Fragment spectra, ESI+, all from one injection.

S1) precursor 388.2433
69.0698[30](C5H9+)  85.0646[10](C5H9O+)  90.0547[9](C3H8NO2+)  95.0853[14](C7H11+)  97.0646[12](C6H9O+)  97.1010[18](C7H13+)  113.0958[22](C7H13O+)  114.0910[6](C6H12NO+)  115.0864[16](C5H11N2O+)  123.0802[33](C8H11O+)  123.1164[6](C9H15+)  140.0703[17](C7H10NO2+)  141.0656[19](C6H9N2O2+)  141.0906[40](C8H13O2+)  142.0859[38](C7H12NO2+)  143.0809[10](C6H11N2O2+)  161.0918[20](C6H13N2O3+)  165.1271[25](C11H17O+)  167.1063[7](C10H15O2+)  167.1427[9](C11H19O+)  186.0756[6](C8H12NO4+)  187.0708[7](C7H11N2O4+)  210.1483[11](C12H20NO2+)  211.1322[10](C12H19O3+)  213.0957[12]  238.1432[100](C13H20NO3+)  239.1467[9]  257.1126[19](C11H17N2O5+)  264.1589[32](C15H22NO3+)  282.1694[75](C15H24NO4+)  283.1729[9]  296.1451[34]  300.1796[7](C15H26NO5+ (loss of C3H8N2O))  335.1958[26](C18H27N2O4+ (loss of 2 H2O + NH3))  353.2060[24](C18H29N2O5+ (loss of H2O + NH3))  371.2166[25](C18H31N2O6+ (loss of NH3))
Annotation: Likely formula C18H30N2O6 ([M+NH4]+, ion C18H34N3O6+). Retention time: 181 s.

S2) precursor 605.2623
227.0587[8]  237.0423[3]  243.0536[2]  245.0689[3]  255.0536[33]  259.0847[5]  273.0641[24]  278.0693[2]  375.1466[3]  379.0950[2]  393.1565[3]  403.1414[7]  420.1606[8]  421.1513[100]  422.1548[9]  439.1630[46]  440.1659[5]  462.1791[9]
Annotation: No confident match or formula. Retention time: 178 s.

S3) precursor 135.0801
53.0389[3]  55.0181[10](C3H3O+ (loss of C6H8))  65.0386[3]  67.0543[4](C5H7+ (loss of C4H4O))  69.0334[3]  79.0541[87](C6H7+ (loss of C3H4O))  80.0572[4]  91.0540[59](C7H7+ (loss of C2H4O))  93.0697[27](C7H9+ (loss of C2H2O))  94.0730[2]  95.0489[5](C6H7O+ (loss of C3H4))  105.0697[16](C8H9+ (loss of CH2O))  106.0649[3]  107.0489[28](C7H7O+ (loss of C2H4))  107.0853[64](C8H11+ (loss of CO))  108.0442[52]  108.0886[4]  109.0646[10](C7H9O+ (loss of C2H2))  115.0540[5]  117.0696[16](C9H9+ (loss of H2O))  119.0490[2]  119.0600[3]  135.0809[100](C9H11O+ precursor)
Annotation: Ion formula C9H11O+; adduct and structure open. Retention time: 174 s.

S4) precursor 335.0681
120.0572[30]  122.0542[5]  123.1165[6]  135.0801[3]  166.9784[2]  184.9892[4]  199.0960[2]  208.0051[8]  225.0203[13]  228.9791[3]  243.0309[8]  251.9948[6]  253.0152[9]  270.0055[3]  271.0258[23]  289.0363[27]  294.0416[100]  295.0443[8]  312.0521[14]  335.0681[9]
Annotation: No confident match or formula. Retention time: 174 s.

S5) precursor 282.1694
57.0701[3]  67.0542[3]  69.0334[2]  69.0698[8](C5H9+)  85.0646[12](C5H9O+)  88.0391[73](C3H6NO2+)  93.0696[2]  95.0853[21](C7H11+)  97.0646[7](C6H9O+)  97.1010[4](C7H13+)  107.0854[5](C8H11+)  109.1010[8](C8H13+)  111.0802[14](C7H11O+)  113.0958[12](C7H13O+)  114.0913[5](C6H12NO+)  116.0340[4](C4H6NO3+)  121.1010[5](C9H13+)  123.0802[27](C8H11O+)  123.1165[7](C9H15+)  125.0959[22](C8H13O+)  137.1321[3]  139.1115[5](C9H15O+)  141.0908[14](C8H13O2+)  142.0859[12](C7H12NO2+)  147.1165[5](C11H15+)  149.1322[8](C11H17+)  158.0809[4]  165.1271[100](C11H17O+)  166.1305[7]  167.1427[41](C11H19O+)  168.1460[3]  170.1171[3]  186.0757[6](C8H12NO4+ (loss of C7H12))  193.1218[3]  241.0650[3]  282.1694[88](C15H24NO4+ precursor)
Annotation: Ion formula C15H24NO4+; adduct and structure open. Likely class: Carboxylic acids and derivatives. Retention time: 181 s.

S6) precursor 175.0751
91.0540[3](C7H7+ (loss of C4H4O2))  119.0853[1]  144.0567[1]  147.0801[18](C10H11O+ (loss of CO))  148.0836[1]  160.0515[38](C10H8O2+•)  161.0549[3]  175.0749[100](C11H11O2+ precursor)
Annotation: Ion formula C11H11O2+; adduct and structure open. Retention time: 188 s.
Possible structures for C11H10O2 [M+H]+ (probability): 4-Methoxy-1-naphthol, COc1ccc(O)c2ccccc12 (0.37); 8-Methoxynaphthalene-1-ol, COc1cccc2cccc(O)c12 (0.06); 5-methoxynaphthalen-1-ol, COc1cccc2c(O)cccc12 (0.06); none of these (0.51)

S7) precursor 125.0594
53.0388[2]  55.0181[6](C3H3O+ (loss of C4H6O))  55.0544[3]  67.0542[4](C5H7+ (loss of C2H2O2))  68.0576[4]  69.0334[6](C4H5O+ (loss of C3H4O))  69.0698[5](C5H9+ (loss of C2O2))  71.0127[9](C3H3O2+ (loss of C4H6))  79.0541[100](C6H7+ (loss of CH2O2))  80.0574[6]  81.0697[53](C6H9+ (loss of CO2))  82.0730[16]  83.0490[6](C5H7O+ (loss of C2H2O))  95.0490[4]  97.0283[12](C5H5O2+ (loss of C2H4))  97.0646[29](C6H9O+ (loss of CO))  107.0489[10](C7H7O+ (loss of H2O))  107.0853[4]  125.0595[31](C7H9O2+ precursor)
Annotation: Ion formula C7H9O2+; adduct and structure open. Retention time: 175 s.

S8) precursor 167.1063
55.0544[3]  67.0542[8](C5H7+)  79.0541[35](C6H7+ (loss of C4H8O2))  81.0697[18](C6H9+ (loss of C4H6O2))  83.0490[3]  91.0540[3]  93.0697[41](C7H9+ (loss of C3H6O2))  94.0730[2]  95.0853[8](C7H11+ (loss of C3H4O2))  97.0646[8](C6H9O+ (loss of C4H6O))  107.0488[2]  107.0853[8](C8H11+ (loss of C2H4O2))  111.0438[11](C6H7O2+ (loss of C4H8))  121.1009[100](C9H13+ (loss of CH2O2))  122.1042[7]  123.0801[33](C8H11O+ (loss of C2H4O))  123.1164[3]  124.0835[2]  125.0594[21](C7H9O2+ (loss of C3H6))  131.0853[6](C10H11+ (loss of 2 H2O))  139.1114[3]  149.0957[21](C10H13O+ (loss of H2O))  167.1062[32](C10H15O2+ precursor)
Annotation: Ion formula C10H15O2+; adduct and structure open. Retention time: 174 s.

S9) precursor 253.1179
81.0698[3]  121.1009[2]  123.1166[3]  128.0303[2]  137.0357[10]  139.0513[2]  149.0593[3]  175.0386[17](C10H7O3+ (loss of C2H10N2O))  177.0542[15](C10H9O3+ (loss of C2H8N2O))  192.1016[2]  193.0492[4](C10H9O4+ (loss of C2H8N2))  203.0335[8]  207.1126[7](C11H15N2O2+ (loss of CH2O2))  211.0802[6]  217.0987[4]  221.0440[27]  222.0473[2]  235.0586[2]  235.1073[100](C12H15N2O3+ (loss of H2O))  236.1104[7]  253.1179[53](C12H17N2O4+ precursor)
Annotation: Likely formula C12H16N2O4 ([M+H]+, ion C12H17N2O4+). Retention time: 180 s.
Possible structures for C12H16N2O4 [M+H]+ (probability): 3-ethyl-2,5-pyrazinedipropanoic acid, CCc1nc(CCC(=O)O)cnc1CCC(=O)O (0.18); none of these (0.82)

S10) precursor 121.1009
53.0388[5](C4H5+ (loss of C5H8))  55.0545[10](C4H7+ (loss of C5H6))  65.0386[2]  67.0542[4](C5H7+ (loss of C4H6))  79.0541[62](C6H7+ (loss of C3H6))  80.0574[3]  91.0541[25](C7H7+ (loss of C2H6))  93.0697[100](C7H9+ (loss of C2H4))  94.0729[6]  95.0489[13]  105.0446[3]  105.0697[8](C8H9+ (loss of CH4))  119.0854[2]  121.1009[54](C9H13+ precursor)
Annotation: Ion formula C9H13+; adduct and structure open. May be an in-source fragment of S8. Retention time: 174 s.

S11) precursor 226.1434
67.0542[7](C5H7+)  79.0541[7](C6H7+)  81.0697[25](C6H9+)  93.0697[11](C7H9+)  95.0853[4]  97.0647[3]  107.0853[2]  111.0438[2]  121.1010[68](C9H13+)  122.1042[4]  123.0802[4](C8H11O+)  123.1166[12](C9H15+)  125.0595[6](C7H9O2+)  131.0853[4]  139.1115[7](C9H15O+ (loss of C3H5NO2))  149.0958[20](C10H13O+ (loss of C2H7NO2))  150.0909[24](C9H12NO+ (loss of C3H8O2))  163.0725[3]  165.0884[2]  167.1063[100](C10H15O2+ (loss of C2H5NO))  168.1113[5]  180.1013[3]  185.1169[94](C10H17O3+ (loss of C2H3N))  186.1203[6]  208.0679[3]  208.0964[4]
Annotation: Ion formula C12H20NO3+; adduct and structure open. Retention time: 186 s.

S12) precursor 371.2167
69.0698[14](C5H9+)  85.0646[100](C5H9O+)  90.0548[14](C3H8NO2+)  95.0854[52](C7H11+)  97.1010[8](C7H13+)  111.0439[7](C6H7O2+)  111.0803[8](C7H11O+)  113.0959[17](C7H13O+)  114.0912[10](C6H12NO+)  115.0864[19](C5H11N2O+)  121.0646[12](C8H9O+)  123.0802[20](C8H11O+)  123.1165[11](C9H15+)  129.0543[11](C6H9O3+)  137.0959[11](C9H13O+)  139.0751[49](C8H11O2+)  140.0700[8](C7H10NO2+)  141.0655[9](C6H9N2O2+)  141.0907[28](C8H13O2+)  142.0860[47](C7H12NO2+)  143.0807[10](C6H11N2O2+)  147.0649[14](C6H11O4+)  159.1013[15](C8H15O3+)  161.0917[21](C6H13N2O3+)  165.1271[30](C11H17O+)  167.1427[12](C11H19O+)  183.1377[16](C11H19O2+)  193.1221[29](C12H17O2+)  198.1121[7](C10H16NO3+)  211.1324[17](C12H19O3+)  254.1743[7](C14H24NO3+)  264.1590[13](C15H22NO3+)  282.1694[92](C15H24NO4+ (loss of C3H7NO2))  283.1727[8]  300.1798[23](C15H26NO5+ (loss of C3H5NO))  371.2167[26](C18H31N2O6+ precursor)
Annotation: Tentative composition C18H31N2O6+. Another ion of the same compound would help confirm this. Retention time: 176 s.

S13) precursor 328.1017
67.0542[3]  69.0699[4](C5H9+)  81.0334[100](C5H5O+)  81.0698[3]  82.0367[3]  83.0490[4](C5H7O+)  85.0282[3]  109.0282[4]  111.0439[8](C6H7O2+)  121.1010[6](C9H13+)  127.0388[8](C6H7O3+)  139.0388[50](C7H7O3+)  142.0862[3]  149.0957[2]  155.0336[42](C7H7O4+)  157.0493[13](C7H9O4+)  167.1064[5](C10H15O2+)  185.1171[5]  189.1270[2]  219.0651[3]  238.1430[3]  269.0689[2]  286.0446[4]  287.0463[2]  287.0805[4]  293.0650[5](C14H13O7+ (loss of H2O + NH3))  311.0753[8](C14H15O8+ (loss of NH3))  328.1050[3](C14H18NO8+ precursor)
Annotation: Ion formula C14H18NO8+; adduct and structure open. Retention time: 185 s.

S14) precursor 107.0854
53.0389[8](C4H5+ (loss of C4H6))  65.0387[16](C5H5+ (loss of C3H6))  66.0420[2]  67.0543[3]  79.0542[100](C6H7+ (loss of C2H4))  80.0494[13]  80.0573[5]  91.0541[47](C7H7+ (loss of CH4))  92.0569[2]  95.0490[19]  105.0447[4]  105.0698[20]  107.0854[52](C8H11+ precursor)
Annotation: Ion formula C8H11+; adduct and structure open. Retention time: 186 s.
Possible structures for C8H12O [M+H-H2O]+ (probability): 2,5-dimethylcyclohexa-2,4-dien-1-ol, CC1=CC=C(C)C(O)C1 (0.07); 1,5-dimethylcyclohexa-2,4-dien-1-ol, CC1=CC=CC(C)(O)C1 (0.06); 1,4-dimethylcyclohexa-2,4-dien-1-ol, CC1=CCC(C)(O)C=C1 (0.05); none of these (0.82)

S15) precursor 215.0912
57.0701[6](C4H9+)  79.0541[12](C6H7+)  83.0490[11](C5H7O+)  95.0490[100](C6H7O+)  95.0854[5](C7H11+)  109.0284[4](C6H5O2+)  119.0126[8]  123.0439[40](C7H7O2+ (loss of C3H8O3))  123.0801[5](C8H11O+ (loss of C2H4O4))  127.0750[5](C7H11O2+ (loss of C3H4O3))  132.0442[23]  137.0595[5](C8H9O2+ (loss of C2H6O3))  137.0959[6](C9H13O+ (loss of CH2O4))  139.0745[11](C8H11O2+ (loss of C2H4O3))  151.0388[35](C8H7O3+ (loss of C2H8O2))  151.0745[7](C9H11O2+ (loss of CH2O2 + H2O))  153.0905[5](C9H13O2+ (loss of CH2O3))  155.0338[15](C7H7O4+ (loss of C3H8O))  155.0700[51](C8H11O3+ (loss of C2H4O2))  156.0113[8]  160.1119[7]  165.0908[4]  170.0959[7]  172.0965[47]  173.0996[7]  174.0910[18]  179.0701[9](C10H11O3+ (loss of 2 H2O))  183.0653[17](C9H11O4+ (loss of CH4O))  187.1230[9]  188.1070[4]  196.0948[5]  197.0804[10](C10H13O4+ (loss of H2O))  197.1312[5]  198.0913[19]  199.0960[9]  215.0903[16](C10H15O5+ precursor)
Annotation: Likely formula C10H14O5 ([M+H]+, ion C10H15O5+). Retention time: 178 s.

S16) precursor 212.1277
57.0701[17](C4H9+)  70.0651[3](C4H8N+)  71.0491[3](C4H7O+)  81.0698[2]  83.0490[3]  85.0646[3](C5H9O+)  86.0962[2]  93.0697[2]  95.0853[2]  97.0646[3]  105.0697[2]  107.0853[2]  111.0439[2]  121.1010[3]  128.0340[2]  133.1010[6](C10H13+ (loss of CH5NO3))  139.0389[7](C7H7O3+ (loss of C4H11N))  147.1165[4]  149.0960[2]  150.0908[2]  151.0729[3]  151.1117[3]  156.1016[9](C8H14NO2+ (loss of C3H4O))  165.1273[2]  166.1208[2]  167.1066[2]  168.1016[75](C9H14NO2+ (loss of C2H4O))  169.1049[4]  170.0807[3](C8H12NO3+ (loss of C3H6))  175.1112[5]  180.1017[3](C10H14NO2+ (loss of CH4O))  193.1214[5]  194.1165[7](C11H16NO2+ (loss of H2O))  195.0904[3]  195.1021[3](C11H15O3+ (loss of NH3))  212.1277[100](C11H18NO3+ precursor)
Annotation: Ion formula C11H18NO3+; adduct and structure open. Retention time: 179 s.

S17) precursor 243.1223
71.0490[6](C4H7O+)  79.0541[25](C6H7+)  81.0698[4](C6H9+)  91.0541[10](C7H7+)  93.0698[11](C7H9+)  95.0490[11](C6H7O+)  113.0596[10](C6H9O2+)  119.0854[24](C9H11+)  121.0646[6](C8H9O+)  121.1010[15](C9H13+)  123.0438[33](C7H7O2+)  137.0357[27]  137.0959[9](C9H13O+)  139.0388[8]  141.0544[50](C7H9O3+)  147.0802[14](C10H11O+ (loss of C2H8O4))  151.0724[11]  157.0493[82](C7H9O4+ (loss of C5H10O))  161.0958[12](C11H13O+ (loss of CH6O4))  163.0732[7]  165.0907[57](C10H13O2+ (loss of C2H6O3))  167.1062[5](C10H15O2+ (loss of C2H4O3))  179.1065[6](C11H15O2+ (loss of CH2O2 + H2O))  181.0845[10]  183.0656[21](C9H11O4+ (loss of C3H8O))  183.1013[100](C10H15O3+ (loss of C2H4O2))  184.1048[6]  185.1171[7](C10H17O3+ (loss of C2H2O2))  187.1228[6]  189.0905[10](C12H13O2+ (loss of 3 H2O))  201.1121[39](C10H17O4+ (loss of C2H2O))  207.1012[25](C12H15O3+ (loss of 2 H2O))  211.0800[12]  215.1175[8]  225.1116[26](C12H17O4+ (loss of H2O))  243.1227[19](C12H19O5+ precursor)
Annotation: Likely formula C12H18O5 ([M+H]+, ion C12H19O5+). Retention time: 183 s.

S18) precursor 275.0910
161.0592[6](C10H9O2+)  189.0544[3]  203.0698[3]  205.0855[100](C12H13O3+ (loss of C3H2O2))  206.0889[6]  215.0699[2]  219.1011[25](C13H15O3+ (loss of C2O2))  231.0646[2]  233.0804[18](C13H13O4+ (loss of C2H2O))  247.0960[17](C14H15O4+ (loss of CO))  275.0909[84](C15H15O5+ precursor)
Annotation: Ion formula C15H15O5+; adduct and structure open. Retention time: 180 s.

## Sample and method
Sample origin: Alternaria
MS platform: Q Exactive
Extract: ethyl acetate
Material: fungal culture extract
Method: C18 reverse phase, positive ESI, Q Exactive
Time: 3 weeks
Data set: Chemical and Genetic Fungal Diversity
Tags: LCMS, ALTERNARIA
